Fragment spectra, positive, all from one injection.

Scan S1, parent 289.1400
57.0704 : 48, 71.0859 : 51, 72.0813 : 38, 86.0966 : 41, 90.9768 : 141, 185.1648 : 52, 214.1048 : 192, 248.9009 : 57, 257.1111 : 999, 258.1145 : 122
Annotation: No confident match or formula. Elutes at 43 s.

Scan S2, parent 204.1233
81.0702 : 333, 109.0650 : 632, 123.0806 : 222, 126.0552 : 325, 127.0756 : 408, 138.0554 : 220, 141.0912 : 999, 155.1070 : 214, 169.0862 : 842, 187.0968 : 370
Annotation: Ion formula C9H18NO4+; adduct and structure open. Elutes at 46 s.
Fragment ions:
81.0702 C6H9+ (C3H9NO4 lost)
109.0650 C7H9O+ (C2H9NO3 lost)
123.0806 C8H11O+ (CH7NO3 lost)
127.0756 C7H11O2+ (C2H7NO2 lost)
141.0912 C8H13O2+ (CH5NO2 lost)
169.0862 C9H13O3+ (H2O + NH3 lost)
187.0968 C9H15O4+ (NH3 lost)

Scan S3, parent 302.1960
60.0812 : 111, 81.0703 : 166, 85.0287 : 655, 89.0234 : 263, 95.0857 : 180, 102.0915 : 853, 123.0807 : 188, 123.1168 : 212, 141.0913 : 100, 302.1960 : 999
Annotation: CAR 8:1;O, C15H27NO5, [M+H]+; acylcarnitine by its class-specific fragments. Elutes at 48 s.
Fragment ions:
60.0812 C3H10N+
81.0703 C6H9+
85.0287 C4H5O2+
89.0234 C3H5O3+
95.0857 C7H11+
102.0915 C5H12NO+
123.0807 C8H11O+ (C7H17NO4 lost)
123.1168 C9H15+ (C6H13NO5 lost)
141.0913 C8H13O2+ (C7H15NO3 lost)
302.1960 precursor

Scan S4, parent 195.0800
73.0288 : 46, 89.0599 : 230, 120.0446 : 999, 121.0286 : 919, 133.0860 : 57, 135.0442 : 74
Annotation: Unknown. Elutes at 49 s.

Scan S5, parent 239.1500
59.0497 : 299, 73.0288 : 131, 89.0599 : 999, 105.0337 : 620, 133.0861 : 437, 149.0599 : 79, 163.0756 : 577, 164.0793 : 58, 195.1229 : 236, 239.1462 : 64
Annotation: Ion formula C10H23O6+; adduct and structure open. May be an in-source fragment. Elutes at 52 s.
Fragment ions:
59.0497 C3H7O+ (C7H16O5 lost)
73.0288 C3H5O2+ (C7H18O4 lost)
89.0599 C4H9O2+ (C6H14O4 lost)
105.0337 C7H5O+ (C3H18O5 lost)
133.0861 C6H13O3+ (C4H10O3 lost)
195.1229 C8H19O5+ (C2H4O lost)

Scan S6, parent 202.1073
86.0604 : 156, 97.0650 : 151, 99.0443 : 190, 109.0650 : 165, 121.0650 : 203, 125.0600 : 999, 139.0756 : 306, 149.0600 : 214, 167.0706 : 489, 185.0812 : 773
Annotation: Ion formula C9H16NO4+; adduct and structure open. Elutes at 55 s.
Fragment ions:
97.0650 C6H9O+ (C3H7NO3 lost)
99.0443 C5H7O2+ (C4H9NO2 lost)
109.0650 C7H9O+ (C2H7NO3 lost)
121.0650 C8H9O+ (CH7NO3 lost)
125.0600 C7H9O2+ (C2H7NO2 lost)
139.0756 C8H11O2+ (CH5NO2 lost)
149.0600 C9H9O2+ (2 H2O + NH3 lost)
167.0706 C9H11O3+ (H2O + NH3 lost)
185.0812 C9H13O4+ (NH3 lost)

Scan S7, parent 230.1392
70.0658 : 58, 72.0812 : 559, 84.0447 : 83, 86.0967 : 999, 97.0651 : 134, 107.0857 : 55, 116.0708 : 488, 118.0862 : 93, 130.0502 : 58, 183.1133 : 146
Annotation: C11H20NO4+; most likely C11H19NO4 as [M+H]+. No structure assigned. Class: Carboxylic acids and derivatives. Elutes at 56 s.
Structure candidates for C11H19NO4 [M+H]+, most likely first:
3-methyl-2-(5-oxohexanoylamino)butanoic acid, CC(=O)CCCC(=O)NC(C(=O)O)C(C)C: 0.11
not listed: 0.89
Fragment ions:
70.0658 C4H8N+ (C7H12O4 lost)
72.0812 C4H10N+ (C7H10O4 lost)
84.0447 C4H6NO+ (C7H14O3 lost)
86.0967 C5H12N+ (C6H8O4 lost)
97.0651 C6H9O+ (C5H11NO3 lost)
107.0857 C8H11+ (C3H9NO4 lost)
116.0708 C5H10NO2+ (C6H10O2 lost)
118.0862 C5H12NO2+ (C6H8O2 lost)
130.0502 C5H8NO3+ (C6H12O lost)

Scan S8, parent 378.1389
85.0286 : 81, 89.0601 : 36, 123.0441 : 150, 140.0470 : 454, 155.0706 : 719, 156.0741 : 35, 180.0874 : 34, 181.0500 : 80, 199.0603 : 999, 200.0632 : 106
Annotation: [M+NH4]+ of C15H20O10: Glucosyringic acid, COc1cc(C(=O)O)cc(OC)c1OC1OC(CO)C(O)C(O)C1O, or an isomer much like it. Elutes at 57 s.
Structure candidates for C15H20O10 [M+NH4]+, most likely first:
Glucosyringic acid, COc1cc(C(=O)O)cc(OC)c1OC1OC(CO)C(O)C(O)C1O: 0.40
Benzoic acid + 1O, 2MeO, O-Hex, COc1cc(C(=O)OC2OC(CO)C(O)C(O)C2O)cc(OC)c1O: 0.12
not listed: 0.48
Fragment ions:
85.0286 C4H5O2+
123.0441 C7H7O2+
140.0470 C7H8O3+•
155.0706 C8H11O3+
181.0500 C9H9O4+ (C6H15NO6 lost)
199.0603 C9H11O5+ (C6H13NO5 lost)

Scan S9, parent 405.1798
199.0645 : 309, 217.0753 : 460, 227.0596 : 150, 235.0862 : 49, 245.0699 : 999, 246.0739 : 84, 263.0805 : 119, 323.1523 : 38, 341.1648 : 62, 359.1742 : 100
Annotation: No annotation. Elutes at 58 s.

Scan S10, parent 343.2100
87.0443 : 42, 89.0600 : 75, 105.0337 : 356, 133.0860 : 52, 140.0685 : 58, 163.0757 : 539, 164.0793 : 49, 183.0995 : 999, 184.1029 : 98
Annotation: Ion formula C16H32NaO6+; adduct and structure open. Elutes at 59 s.
Fragment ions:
87.0443 C4H7O2+
89.0600 C4H9O2+
105.0337 C7H5O+
133.0860 C6H13O3+
163.0757 C10H11O2+ (C6H21NaO4 lost)
183.0995 C8H16NaO3+ (C8H16O3 lost)

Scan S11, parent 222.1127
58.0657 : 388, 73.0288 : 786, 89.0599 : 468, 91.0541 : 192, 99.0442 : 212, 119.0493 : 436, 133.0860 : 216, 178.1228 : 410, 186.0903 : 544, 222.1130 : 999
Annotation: Ion formula C12H16NO3+; adduct and structure open. Elutes at 61 s.
Structure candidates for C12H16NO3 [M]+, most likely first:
C[N+](C)(C)C(C(=O)O)C(=O)c1ccccc1 (in silico): 0.11
not listed: 0.89
Fragment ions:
58.0657 C3H8N+ (C9H8O3 lost)
73.0288 C3H5O2+ (C9H11NO lost)
91.0541 C7H7+ (C5H9NO3 lost)
99.0442 C5H7O2+ (C7H9NO lost)
119.0493 C8H7O+ (C4H9NO2 lost)
178.1228 C11H16NO+ (CO2 lost)
222.1130 precursor

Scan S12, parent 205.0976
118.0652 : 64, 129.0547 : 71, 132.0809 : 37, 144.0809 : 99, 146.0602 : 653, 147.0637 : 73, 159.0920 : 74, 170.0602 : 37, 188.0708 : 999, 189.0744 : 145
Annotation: C11H12N2O2, seen as [M+H]+. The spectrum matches Tryptophan, NC(Cc1c[nH]c2ccccc12)C(=O)O (MSI level 2). Ambiguous: O=C(O)CNCc1c[nH]c2ccccc12 fits too. Elutes at 62 s.
Fragment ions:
118.0652 C8H8N+ (C3H5NO2 lost)
132.0809 C9H10N+ (C2H3NO2 lost)
144.0809 C10H10N+ (CH3NO2 lost)
146.0602 C9H8NO+ (C2H5NO lost)
159.0920 C10H11N2+ (CH2O2 lost)
170.0602 C11H8NO+ (H2O + NH3 lost)
188.0708 C11H10NO2+ (NH3 lost)

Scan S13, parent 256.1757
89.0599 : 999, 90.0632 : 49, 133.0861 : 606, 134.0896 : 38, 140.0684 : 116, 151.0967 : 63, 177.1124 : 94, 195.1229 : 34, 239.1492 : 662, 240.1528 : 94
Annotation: pentaethylene glycol, OCCOCCOCCOCCOCCO; C10H22O6, [M+NH4]+. No standard was run. Class: Organooxygen compounds. Elutes at 66 s.
Structure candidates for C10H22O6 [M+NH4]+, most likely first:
pentaethylene glycol, OCCOCCOCCOCCOCCO: 0.91
not listed: 0.09
Fragment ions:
89.0599 C4H9O2+ (piece *CCOCCO)
133.0861 C6H13O3+ (piece *CCOCCOCCO)
151.0967 C6H15O4+ (piece *OCCOCCOCCO)
177.1124 C8H17O4+ (piece *CCOCCOCCOCCO)
239.1492 C10H23O6+ (NH3 lost)

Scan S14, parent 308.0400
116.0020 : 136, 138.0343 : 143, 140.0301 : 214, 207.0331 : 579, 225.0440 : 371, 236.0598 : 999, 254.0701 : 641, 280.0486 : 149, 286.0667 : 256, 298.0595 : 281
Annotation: Unassigned. Elutes at 68 s.

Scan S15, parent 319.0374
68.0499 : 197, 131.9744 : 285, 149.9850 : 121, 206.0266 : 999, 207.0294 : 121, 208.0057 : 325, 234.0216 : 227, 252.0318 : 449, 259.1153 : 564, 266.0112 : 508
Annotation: No annotation. Elutes at 68 s.

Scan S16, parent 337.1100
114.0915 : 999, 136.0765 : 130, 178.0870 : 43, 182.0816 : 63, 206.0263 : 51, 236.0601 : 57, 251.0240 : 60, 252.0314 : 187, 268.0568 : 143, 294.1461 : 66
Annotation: No annotation. Elutes at 69 s.

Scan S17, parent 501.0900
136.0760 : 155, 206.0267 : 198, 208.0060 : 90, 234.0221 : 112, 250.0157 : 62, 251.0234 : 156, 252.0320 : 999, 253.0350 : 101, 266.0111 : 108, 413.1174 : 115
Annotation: No annotation. Elutes at 69 s.

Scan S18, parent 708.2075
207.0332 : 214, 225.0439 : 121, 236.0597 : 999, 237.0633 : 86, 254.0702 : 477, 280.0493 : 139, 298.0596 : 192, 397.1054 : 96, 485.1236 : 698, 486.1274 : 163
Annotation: Unassigned. Elutes at 70 s.

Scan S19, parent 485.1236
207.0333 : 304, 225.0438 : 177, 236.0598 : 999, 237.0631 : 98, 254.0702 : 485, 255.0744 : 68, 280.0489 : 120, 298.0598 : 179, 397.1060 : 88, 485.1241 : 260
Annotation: Not annotated. Elutes at 71 s.

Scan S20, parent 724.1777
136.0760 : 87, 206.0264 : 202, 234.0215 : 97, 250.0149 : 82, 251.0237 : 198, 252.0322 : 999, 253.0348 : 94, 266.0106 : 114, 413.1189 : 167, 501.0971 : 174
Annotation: No annotation. Elutes at 71 s.

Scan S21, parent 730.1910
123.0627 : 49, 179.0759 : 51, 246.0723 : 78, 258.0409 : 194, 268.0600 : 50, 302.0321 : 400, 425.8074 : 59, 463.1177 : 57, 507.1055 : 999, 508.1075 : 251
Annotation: No confident match or formula. Elutes at 73 s.

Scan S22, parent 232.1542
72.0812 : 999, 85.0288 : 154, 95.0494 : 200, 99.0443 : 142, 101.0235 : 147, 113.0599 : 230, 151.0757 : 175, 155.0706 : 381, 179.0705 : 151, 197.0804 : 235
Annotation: Ion formula C11H22NO4+; adduct and structure open. Elutes at 74 s.
Fragment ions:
85.0288 C4H5O2+ (C7H17NO2 lost)
95.0494 C6H7O+ (C5H15NO3 lost)
99.0443 C5H7O2+ (C6H15NO2 lost)
101.0235 C4H5O3+ (C7H17NO lost)
113.0599 C6H9O2+ (C5H13NO2 lost)
151.0757 C9H11O2+ (C2H11NO2 lost)
155.0706 C8H11O3+ (C3H11NO lost)

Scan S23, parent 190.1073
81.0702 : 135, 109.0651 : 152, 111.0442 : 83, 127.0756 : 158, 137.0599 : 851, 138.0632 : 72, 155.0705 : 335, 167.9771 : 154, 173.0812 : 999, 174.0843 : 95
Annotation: C8H16NO4+; most likely C8H12O4 as [M+NH4]+. No structure assigned. Elutes at 75 s.
Fragment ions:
81.0702 C6H9+ (C2H7NO4 lost)
109.0651 C7H9O+ (CH7NO3 lost)
111.0442 C6H7O2+ (C2H9NO2 lost)
127.0756 C7H11O2+ (CH5NO2 lost)
137.0599 C8H9O2+ (2 H2O + NH3 lost)
155.0705 C8H11O3+ (H2O + NH3 lost)
173.0812 C8H13O4+ (NH3 lost)

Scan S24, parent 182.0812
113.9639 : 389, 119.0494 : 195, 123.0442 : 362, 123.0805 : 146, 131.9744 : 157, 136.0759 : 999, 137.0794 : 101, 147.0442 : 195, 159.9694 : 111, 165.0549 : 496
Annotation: Tyrosine, NC(Cc1ccc(O)cc1)C(=O)O; C9H11NO3, [M+H]+. No standard was run. Class: Carboxylic acids and derivatives. Elutes at 76 s.
Structure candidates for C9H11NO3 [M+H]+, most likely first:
Tyrosine, NC(Cc1ccc(O)cc1)C(=O)O: 0.93
not listed: 0.07
Fragment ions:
119.0494 C8H7O+ (CH5NO2 lost)
123.0442 C7H7O2+ (C2H5NO lost)
123.0805 C8H11O+ (CHNO2 lost)
136.0759 C8H10NO+ tyrosine immonium
147.0442 C9H7O2+ (H2O + NH3 lost)
165.0549 C9H9O3+ (NH3 lost)

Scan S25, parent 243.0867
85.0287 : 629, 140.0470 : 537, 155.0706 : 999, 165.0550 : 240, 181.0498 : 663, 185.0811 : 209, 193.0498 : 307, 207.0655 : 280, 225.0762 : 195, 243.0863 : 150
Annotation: C11H15O6+; most likely C11H14O6 as [M+H]+. No structure assigned. Elutes at 76 s.
Structure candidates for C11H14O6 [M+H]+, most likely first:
2,3-dihydroxy-1-(4-hydroxy-3,5-dimethoxyphenyl)propan-1-one, COc1cc(C(=O)C(O)CO)cc(OC)c1O: 0.44
not listed: 0.56
Fragment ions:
85.0287 C4H5O2+ (C7H10O4 lost)
140.0470 C7H8O3+•
155.0706 C8H11O3+ (C3H4O3 lost)
165.0550 C9H9O3+ (C2H6O3 lost)
181.0498 C9H9O4+ (C2H6O2 lost)
185.0811 C9H13O4+ (C2H2O2 lost)
193.0498 C10H9O4+ (CH6O2 lost)
207.0655 C11H11O4+ (2 H2O lost)
225.0762 C11H13O5+ (H2O lost)
243.0863 precursor

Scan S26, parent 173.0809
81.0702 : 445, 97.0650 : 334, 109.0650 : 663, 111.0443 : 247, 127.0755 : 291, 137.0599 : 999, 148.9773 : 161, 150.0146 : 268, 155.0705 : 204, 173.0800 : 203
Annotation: Ion formula C8H13O4+; adduct and structure open. Elutes at 76 s.
Fragment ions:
81.0702 C6H9+ (C2H4O4 lost)
97.0650 C6H9O+ (C2H4O3 lost)
109.0650 C7H9O+ (CH2O2 + H2O lost)
111.0443 C6H7O2+ (C2H6O2 lost)
127.0755 C7H11O2+ (CH2O2 lost)
137.0599 C8H9O2+ (2 H2O lost)
155.0705 C8H11O3+ (H2O lost)
173.0800 precursor

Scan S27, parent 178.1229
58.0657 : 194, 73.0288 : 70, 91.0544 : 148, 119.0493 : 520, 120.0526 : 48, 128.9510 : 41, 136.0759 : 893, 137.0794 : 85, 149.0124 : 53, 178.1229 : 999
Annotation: Ion formula C11H16NO+; adduct and structure open. Elutes at 77 s.
Structure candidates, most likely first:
Deterenol, CC(C)NCC(O)c1ccc(O)cc1 as [M+H-H2O]+: 0.16
trimethyl(phenacyl)azanium, C[N+](C)(C)CC(=O)c1ccccc1 as [M]+: 0.09
not listed: 0.75
Fragment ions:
58.0657 C3H8N+ (C8H8O lost)
91.0544 C7H7+ (C4H9NO lost)
119.0493 C8H7O+ (C3H9N lost)
136.0759 C8H10NO+ (C3H6 lost)
178.1229 precursor

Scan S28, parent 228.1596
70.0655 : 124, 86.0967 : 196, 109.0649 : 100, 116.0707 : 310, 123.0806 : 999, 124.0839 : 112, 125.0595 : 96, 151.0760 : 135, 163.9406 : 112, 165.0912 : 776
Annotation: Ion formula C12H22NO3+; adduct and structure open. Elutes at 77 s.
Fragment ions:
109.0649 C7H9O+ (C5H13NO2 lost)
123.0806 C8H11O+ (C4H11NO2 lost)
125.0595 C7H9O2+ (C5H13NO lost)
151.0760 C9H11O2+ (C3H11NO lost)
165.0912 C10H13O2+ (C2H9NO lost)

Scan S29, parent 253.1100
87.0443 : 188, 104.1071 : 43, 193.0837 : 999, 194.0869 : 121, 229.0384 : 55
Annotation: No annotation. Elutes at 78 s.

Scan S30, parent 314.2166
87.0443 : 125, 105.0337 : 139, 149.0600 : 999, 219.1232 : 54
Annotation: No confident match or formula. Elutes at 79 s.

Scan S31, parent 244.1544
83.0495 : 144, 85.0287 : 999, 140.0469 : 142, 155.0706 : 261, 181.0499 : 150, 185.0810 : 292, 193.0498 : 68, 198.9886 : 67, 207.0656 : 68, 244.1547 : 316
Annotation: acylcarnitine; CAR 5:1; C12H21NO4; [M+H]+. Double-bond position and branching are not determined. Elutes at 79 s.
Fragment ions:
83.0495 C5H7O+ (C7H15NO3 lost)
85.0287 C4H5O2+ (C8H17NO2 lost)
140.0469 C7H8O3+•
155.0706 C8H11O3+ (C4H11NO lost)
185.0810 C9H13O4+ (C3H9N lost)
244.1547 precursor

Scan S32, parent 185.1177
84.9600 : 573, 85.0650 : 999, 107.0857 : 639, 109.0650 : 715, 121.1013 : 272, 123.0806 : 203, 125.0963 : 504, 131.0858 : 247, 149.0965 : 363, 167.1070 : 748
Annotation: Ion formula C10H17O3+; adduct and structure open. Elutes at 81 s.
Fragment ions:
85.0650 C5H9O+ (C5H8O2 lost)
107.0857 C8H11+ (C2H6O3 lost)
109.0650 C7H9O+ (C3H8O2 lost)
121.1013 C9H13+ (CH2O2 + H2O lost)
123.0806 C8H11O+ (C2H6O2 lost)
125.0963 C8H13O+ (C2H4O2 lost)
131.0858 C10H11+ (3 H2O lost)
149.0965 C10H13O+ (2 H2O lost)
167.1070 C10H15O2+ (H2O lost)

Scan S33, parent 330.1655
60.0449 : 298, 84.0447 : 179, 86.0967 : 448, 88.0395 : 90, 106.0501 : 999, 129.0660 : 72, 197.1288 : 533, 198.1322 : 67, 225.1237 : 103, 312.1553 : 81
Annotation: Ion formula C14H24N3O6+; adduct and structure open. Class: Carboxylic acids and derivatives. Elutes at 82 s.
Structure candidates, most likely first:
Glu-Leu-Ser, CC(C)CC(NC(=O)C(N)CCC(=O)O)C(=O)NC(CO)C(=O)O as [M+H-H2O]+: 0.12
CC(C)CC(NC(=O)C1CCC(=O)N1)C(=O)NC(CO)C(=O)O as [M+H]+ (in silico): 0.07
Glu-Ile-Ser, CCC(C)C(NC(=O)C(N)CCC(=O)O)C(=O)NC(CO)C(=O)O as [M+H-H2O]+: 0.04
not listed: 0.77
Fragment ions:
60.0449 C2H6NO+
84.0447 C4H6NO+
86.0967 C5H12N+
88.0395 C3H6NO2+
106.0501 C3H8NO3+
129.0660 C5H9N2O2+
197.1288 C10H17N2O2+ (C4H7NO4 lost)
225.1237 C11H17N2O3+ (C3H7NO3 lost)
312.1553 C14H22N3O5+ (H2O lost)

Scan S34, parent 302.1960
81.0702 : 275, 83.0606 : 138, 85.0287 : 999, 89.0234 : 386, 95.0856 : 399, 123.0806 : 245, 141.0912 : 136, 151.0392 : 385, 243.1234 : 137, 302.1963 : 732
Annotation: Lipid: CAR 8:1;O (C15H27NO5, [M+H]+). The places of the oxygens and of any double bond are not determined. Elutes at 85 s.
Fragment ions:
81.0702 C6H9+
85.0287 C4H5O2+
89.0234 C3H5O3+
95.0856 C7H11+
123.0806 C8H11O+ (C7H17NO4 lost)
141.0912 C8H13O2+ (C7H15NO3 lost)
151.0392 C8H7O3+ (C7H21NO2 lost)
243.1234 C12H19O5+ (C3H9N lost)
302.1963 precursor

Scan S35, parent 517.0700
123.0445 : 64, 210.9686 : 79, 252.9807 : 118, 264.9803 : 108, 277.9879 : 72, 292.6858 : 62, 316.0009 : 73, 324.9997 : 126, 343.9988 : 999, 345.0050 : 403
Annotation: No confident match or formula. Elutes at 85 s.

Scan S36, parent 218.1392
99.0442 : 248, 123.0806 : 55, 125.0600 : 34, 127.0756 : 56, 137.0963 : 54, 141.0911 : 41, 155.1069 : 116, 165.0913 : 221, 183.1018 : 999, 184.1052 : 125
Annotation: C10H20NO4+; most likely C10H16O4 as [M+NH4]+. No structure assigned. Elutes at 85 s.
Structure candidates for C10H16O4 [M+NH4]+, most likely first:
6,9-dioxo-decanoic acid, CC(=O)CCC(=O)CCCCC(=O)O: 0.18
not listed: 0.82
Fragment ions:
99.0442 C5H7O2+ (C5H13NO2 lost)
123.0806 C8H11O+ (C2H9NO3 lost)
127.0756 C7H11O2+ (C3H9NO2 lost)
137.0963 C9H13O+ (CH7NO3 lost)
141.0911 C8H13O2+ (C2H7NO2 lost)
155.1069 C9H15O2+ (CH5NO2 lost)
165.0913 C10H13O2+ (2 H2O + NH3 lost)
183.1018 C10H15O3+ (H2O + NH3 lost)

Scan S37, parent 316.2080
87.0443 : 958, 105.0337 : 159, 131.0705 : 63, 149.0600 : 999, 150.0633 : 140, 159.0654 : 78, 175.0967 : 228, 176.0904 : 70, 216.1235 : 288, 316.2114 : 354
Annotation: No confident match or formula. Elutes at 85 s.

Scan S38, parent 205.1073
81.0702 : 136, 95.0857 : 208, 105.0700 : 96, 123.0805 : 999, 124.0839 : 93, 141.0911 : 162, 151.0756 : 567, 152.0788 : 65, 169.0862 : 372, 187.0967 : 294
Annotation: C9H17O5+; most likely C9H16O5 as [M+H]+. No structure assigned. Elutes at 86 s.
Fragment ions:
81.0702 C6H9+ (C3H8O5 lost)
95.0857 C7H11+ (C2H6O5 lost)
105.0700 C8H9+ (CH8O5 lost)
123.0805 C8H11O+ (CH6O4 lost)
141.0911 C8H13O2+ (CH2O2 + H2O lost)
151.0756 C9H11O2+ (3 H2O lost)
169.0862 C9H13O3+ (2 H2O lost)
187.0967 C9H15O4+ (H2O lost)

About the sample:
Source: Homo sapiens
MS platform: Q Exactive
Sample: method: C18 reverse phase, positive ESI, Q Exactive; material: feces; extract: ethanol-water (9:1); time: day 4
